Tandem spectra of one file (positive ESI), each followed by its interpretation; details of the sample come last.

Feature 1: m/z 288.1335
86.097, 19 "C5H12N+"
95.060, 11 "C5H7N2+ (loss of C10H11NO3)"
112.087, 44 "C5H10N3+ (loss of C10H8O3)"
117.033, 2
118.086, 3
138.066, 4 "C6H8N3O+ (loss of C9H10O2)"
143.118, 25
145.028, 25 "C9H5O2+ (loss of C6H13N3O)"
171.113, 6
177.055, 100 "C10H9O3+ (loss of C5H9N3)"
270.124, 2
288.134, 28 "precursor"
ID: Tentative composition C15H18N3O3+. Retention time: 1.8 min.

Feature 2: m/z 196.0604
95.049, 4 "C6H7O+ (loss of C3H3NO3)"
109.052, 2
110.036, 4
122.060, 5 "C7H8NO+ (loss of C2H2O3)"
123.044, 3
125.060, 11 "C7H9O2+ (loss of C2HNO2)"
135.031, 3
136.039, 6 "C7H6NO2+ (loss of C2H4O2)"
137.047, 24 "C7H7NO2+•"
140.071, 2
150.055, 53 "C8H8NO2+ (loss of CH2O2)"
152.071, 6 "C8H10NO2+ (loss of CO2)"
153.055, 27 "C8H9O3+ (loss of HNCO)"
164.034, 5 "C8H6NO3+ (loss of CH4O)"
165.042, 3
168.054, 2
178.050, 70 "C9H8NO3+ (loss of H2O)"
181.037, 12 "C8H7NO4+•"
196.061, 100 "precursor"
ID: Composition C9H10NO4+; not identified further. Retention time: 1.8 min.

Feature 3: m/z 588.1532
86.096, 2
185.042, 4
201.037, 3
203.052, 5 "C6H12NaO6+"
213.123, 3
245.063, 2
259.079, 6 "C9H16NaO7+"
305.084, 3
331.100, 2
347.095, 100
365.106, 36
393.100, 17
588.154, 17 "precursor"
ID: Ion C22H31NNaO16+, likely [M+Na]+ of C22H31NO16; structure open. Retention time: 1.9 min.

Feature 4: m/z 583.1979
85.028, 6 "C4H5O2+"
127.039, 2
137.047, 4
145.049, 4
153.054, 5 "C8H9O3+"
181.037, 11 "C8H7NO4+•"
196.060, 58 "C9H10NO4+"
224.055, 100 "C10H10NO5+"
242.066, 35 "C10H12NO6+"
ID: Ion C22H35N2O16+, likely [M+NH4]+ of C22H31NO16; structure open. Retention time: 1.9 min.

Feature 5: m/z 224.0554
80.050, 3 "C5H6N+ (loss of C5H4O5)"
92.049, 3
95.049, 2
107.037, 3
108.044, 3 "C6H6NO+ (loss of C4H4O4)"
109.052, 3
110.036, 11 "C6H6O2+•"
123.044, 11 "C7H7O2+ (loss of C3H3NO3)"
125.047, 6
125.060, 10 "C7H9O2+ (loss of C3HNO3)"
136.039, 10 "C7H6NO2+ (loss of C3H4O3)"
137.047, 37 "C7H7NO2+•"
148.039, 3 "C8H6NO2+ (loss of C2H4O3)"
150.018, 3
153.042, 10 "C7H7NO3+•"
153.055, 8 "C8H9O3+ (loss of C2HNO2)"
164.034, 12 "C8H6NO3+ (loss of C2H4O2)"
165.042, 5
166.013, 20 "C7H4NO4+ (loss of C3H6O)"
166.050, 2
179.058, 46 "C9H9NO3+•"
180.029, 13 "C8H6NO4+ (loss of C2H4O)"
181.037, 16 "C8H7NO4+•"
195.053, 2
196.060, 70 "C9H10NO4+ (loss of CO)"
207.053, 3
209.032, 4
224.055, 100 "precursor"
ID: Composition C10H10NO5+; not identified further. Retention time: 1.8 min.

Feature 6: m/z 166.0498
95.049, 11 "C6H7O+ (loss of C2HNO2)"
110.060, 6 "C6H8NO+ (loss of C2O2)"
120.081, 1
122.060, 10 "C7H8NO+ (loss of CO2)"
123.044, 12 "C7H7O2+ (loss of HNCO)"
138.055, 3 "C7H8NO2+ (loss of CO)"
141.055, 2
151.026, 3 "C7H5NO3+•"
166.050, 100 "precursor"
ID: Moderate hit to Coixol, COc1ccc2[nH]c(=O)oc2c1; C8H7NO3 as [M+H]+. The formula is firmer than the structure. (Organoheterocyclic compounds > Benzoxazoles). Retention time: 1.9 min.

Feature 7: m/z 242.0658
108.044, 2
109.052, 2
110.036, 7
123.044, 9 "C7H7O2+ (loss of C3H5NO4)"
125.047, 2
125.060, 11 "C7H9O2+ (loss of C3H3NO4)"
136.039, 8 "C7H6NO2+ (loss of C3H6O4)"
137.047, 38 "C7H7NO2+•"
152.071, 4 "C8H10NO2+ (loss of C2H2O4)"
153.042, 7
153.055, 18 "C8H9O3+ (loss of C2H3NO3)"
164.034, 6 "C8H6NO3+ (loss of C2H6O3)"
165.042, 4
166.013, 12 "C7H4NO4+ (loss of C3H8O2)"
166.050, 3
168.065, 4 "C8H10NO3+ (loss of C2H2O3)"
179.058, 17 "C9H9NO3+•"
180.029, 6 "C8H6NO4+ (loss of C2H6O2)"
181.037, 39 "C8H7NO4+•"
196.060, 86 "C9H10NO4+ (loss of CH2O2)"
209.032, 5
224.055, 100 "C10H10NO5+ (loss of H2O)"
225.063, 3
ID: Composition C10H12NO6+; not identified further. Retention time: 1.8 min.

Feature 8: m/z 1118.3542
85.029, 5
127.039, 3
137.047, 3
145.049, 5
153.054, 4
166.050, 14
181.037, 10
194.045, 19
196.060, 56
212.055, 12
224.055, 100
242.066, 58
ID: Unknown. Retention time: 1.9 min.

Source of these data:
Organism or sample type: Zea mays, Bacillus subtilis
Mass spectrometer: Q-Exactive
Preparation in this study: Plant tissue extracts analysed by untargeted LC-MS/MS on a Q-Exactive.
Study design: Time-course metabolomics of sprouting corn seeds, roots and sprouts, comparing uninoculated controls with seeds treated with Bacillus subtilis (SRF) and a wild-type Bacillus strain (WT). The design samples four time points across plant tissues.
Sample metadata: time: time point T2; material: seed
Data set: Corn Time Laps II
